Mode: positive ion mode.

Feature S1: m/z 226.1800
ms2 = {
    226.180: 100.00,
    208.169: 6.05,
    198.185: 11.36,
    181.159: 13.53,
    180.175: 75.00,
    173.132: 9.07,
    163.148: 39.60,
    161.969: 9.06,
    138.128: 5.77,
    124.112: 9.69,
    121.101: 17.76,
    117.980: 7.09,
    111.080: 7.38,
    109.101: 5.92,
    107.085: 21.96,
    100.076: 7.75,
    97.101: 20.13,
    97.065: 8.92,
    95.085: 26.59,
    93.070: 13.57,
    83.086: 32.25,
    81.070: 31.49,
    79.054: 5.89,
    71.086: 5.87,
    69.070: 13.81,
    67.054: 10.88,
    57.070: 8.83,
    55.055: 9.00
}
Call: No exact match. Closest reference: FA 13:1;O2 ([M+H-H2O]+ 227.1642), shifted by -0.9840 (+HN -O). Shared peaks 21, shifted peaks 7. That gives C13H24NO2+. Suggests O replaced by NH (such as acid to amide). The scaffold is a hypothesis. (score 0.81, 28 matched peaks). RT = 5.6 min.
Peak formulas, by exact mass: 55.055 C4H7+ | 57.070 C4H9+ | 67.054 C5H7+ | 69.070 C5H9+ | 71.086 C5H11+ | 79.054 C6H7+ | 81.070 C6H9+ | 83.086 C6H11+ | 93.070 C7H9+ | 95.085 C7H11+ | 97.065 C6H9O+ | 97.101 C7H13+ | 100.076 C5H10NO+ | 107.085 C8H11+ | 109.101 C8H13+ | 111.080 C7H11O+ | 121.101 C9H13+ | 124.112 C8H14N+ | 138.128 C9H16N+ | 163.148 C12H19+ | 180.175 C12H22N+ | 181.159 C12H21O+ | 226.180 C13H24NO2+ (precursor)

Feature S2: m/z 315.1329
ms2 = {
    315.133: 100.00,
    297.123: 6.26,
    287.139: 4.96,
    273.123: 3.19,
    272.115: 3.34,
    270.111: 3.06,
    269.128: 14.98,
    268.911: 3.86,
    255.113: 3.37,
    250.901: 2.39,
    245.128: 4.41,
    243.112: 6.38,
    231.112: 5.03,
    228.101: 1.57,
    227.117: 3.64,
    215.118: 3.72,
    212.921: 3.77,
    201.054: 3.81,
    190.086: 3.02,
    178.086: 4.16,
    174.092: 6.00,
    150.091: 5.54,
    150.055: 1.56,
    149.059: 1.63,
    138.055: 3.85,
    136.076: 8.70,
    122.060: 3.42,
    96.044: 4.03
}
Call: Best ion formula, uncertain: C17H19N2O4+. Confidence 0.76. RT = 5.9 min.
Peak formulas, by exact mass: 96.044 C5H6NO+ | 122.060 C7H8NO+ | 136.076 C8H10NO+ | 138.055 C7H8NO2+ | 149.059 C9H9O2+ | 150.055 C8H8NO2+ | 150.091 C9H12NO+ | 174.092 C11H12NO+ | 178.086 C10H12NO2+ | 190.086 C11H12NO2+ | 201.054 C12H9O3+ | 215.118 C13H15N2O+ | 227.117 C14H15N2O+ | 228.101 C14H14NO2+ | 231.112 C13H15N2O2+ | 243.112 C14H15N2O2+ | 245.128 C14H17N2O2+ | 255.113 C15H15N2O2+ | 269.128 C16H17N2O2+ | 272.115 C15H16N2O3+• | 273.123 C15H17N2O3+ | 287.139 C16H19N2O3+ | 297.123 C17H17N2O3+ | 315.133 C17H19N2O4+ (precursor)

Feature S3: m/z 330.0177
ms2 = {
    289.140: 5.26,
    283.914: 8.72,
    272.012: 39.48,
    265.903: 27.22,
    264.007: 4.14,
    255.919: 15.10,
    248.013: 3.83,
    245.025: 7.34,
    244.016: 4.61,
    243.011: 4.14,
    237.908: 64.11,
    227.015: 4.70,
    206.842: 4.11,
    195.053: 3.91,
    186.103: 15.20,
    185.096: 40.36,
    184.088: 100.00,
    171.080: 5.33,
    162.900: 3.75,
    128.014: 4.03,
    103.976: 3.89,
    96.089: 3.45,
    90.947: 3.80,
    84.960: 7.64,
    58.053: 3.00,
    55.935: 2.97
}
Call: Unknown. RT = 6.2 min

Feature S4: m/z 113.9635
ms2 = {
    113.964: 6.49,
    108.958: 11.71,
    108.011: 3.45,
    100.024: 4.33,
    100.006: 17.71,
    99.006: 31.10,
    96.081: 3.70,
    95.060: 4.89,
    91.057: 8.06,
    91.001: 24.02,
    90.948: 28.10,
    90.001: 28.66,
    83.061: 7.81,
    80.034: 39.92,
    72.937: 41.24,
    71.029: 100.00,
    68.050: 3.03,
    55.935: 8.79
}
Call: No confident match or formula. RT = 6.2 min

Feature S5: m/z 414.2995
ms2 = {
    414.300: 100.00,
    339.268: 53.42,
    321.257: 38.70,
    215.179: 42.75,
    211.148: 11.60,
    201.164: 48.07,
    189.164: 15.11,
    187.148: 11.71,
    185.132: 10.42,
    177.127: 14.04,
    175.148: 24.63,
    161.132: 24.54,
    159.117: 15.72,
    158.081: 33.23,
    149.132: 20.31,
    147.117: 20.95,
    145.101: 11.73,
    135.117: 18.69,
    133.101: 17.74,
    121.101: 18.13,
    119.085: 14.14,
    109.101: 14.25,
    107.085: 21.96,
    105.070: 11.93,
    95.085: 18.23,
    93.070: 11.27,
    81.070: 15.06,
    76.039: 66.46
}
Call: The ion is C26H40NO3+. Likely class: Steroids and steroid derivatives. May be an in-source fragment. Confidence 1.00. RT = 6.4 min.
Peak formulas, by exact mass: 76.039 C2H6NO2+ | 81.070 C6H9+ | 93.070 C7H9+ | 95.085 C7H11+ | 105.070 C8H9+ | 107.085 C8H11+ | 109.101 C8H13+ | 119.085 C9H11+ | 121.101 C9H13+ | 133.101 C10H13+ | 135.117 C10H15+ | 145.101 C11H13+ | 147.117 C11H15+ | 149.132 C11H17+ | 158.081 C7H12NO3+ | 159.117 C12H15+ | 161.132 C12H17+ | 175.148 C13H19+ | 177.127 C12H17O+ | 185.132 C14H17+ | 187.148 C14H19+ | 189.164 C14H21+ | 201.164 C15H21+ | 211.148 C16H19+ | 215.179 C16H23+ | 321.257 C24H33+ | 339.268 C24H35O+ | 414.300 C26H40NO3+ (precursor)

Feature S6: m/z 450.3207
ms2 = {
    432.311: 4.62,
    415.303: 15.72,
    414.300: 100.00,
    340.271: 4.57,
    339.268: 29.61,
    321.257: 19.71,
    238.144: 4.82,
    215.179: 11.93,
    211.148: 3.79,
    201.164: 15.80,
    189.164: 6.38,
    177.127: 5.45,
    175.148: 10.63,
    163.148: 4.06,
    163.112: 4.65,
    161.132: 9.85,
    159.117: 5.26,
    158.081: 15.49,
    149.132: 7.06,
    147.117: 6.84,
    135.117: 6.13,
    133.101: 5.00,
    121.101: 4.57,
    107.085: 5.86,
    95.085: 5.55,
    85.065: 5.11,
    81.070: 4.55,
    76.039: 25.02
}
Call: Glycoursodeoxycholic acid, C26H43NO5, [M+H]+, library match (level 2). SMILES CC(CCC(=O)NCC(=O)O)C1CCC2C3C(O)CC4CC(O)CCC4(C)C3CCC12C. Belongs to Lipids and lipid-like molecules / Steroids and steroid derivatives. RT = 6.4 min.
Peak formulas, by exact mass: 76.039 C2H6NO2+ | 81.070 C6H9+ | 85.065 C5H9O+ | 95.085 C7H11+ | 107.085 C8H11+ | 121.101 C9H13+ | 133.101 C10H13+ | 135.117 C10H15+ | 147.117 C11H15+ | 149.132 C11H17+ | 158.081 C7H12NO3+ from *C(C)CCC(=O)NCC(=O)O | 159.117 C12H15+ | 161.132 C12H17+ | 163.112 C11H15O+ | 163.148 C12H19+ | 175.148 C13H19+ | 177.127 C12H17O+ | 189.164 C14H21+ | 201.164 C15H21+ | 211.148 C16H19+ | 215.179 C16H23+ | 238.144 C13H20NO3+ | 321.257 C24H33+ | 339.268 C24H35O+ | 414.300 C26H40NO3+ | 432.311 C26H42NO4+

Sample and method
Source: Homo sapiens
Mass spectrometer: Q Exactive
Material: serum (NIST SRM 1950)
Extract: 80% ethanol
Dose: dilution factor 1
Method: Luna 1.6 um C18 PS
Study: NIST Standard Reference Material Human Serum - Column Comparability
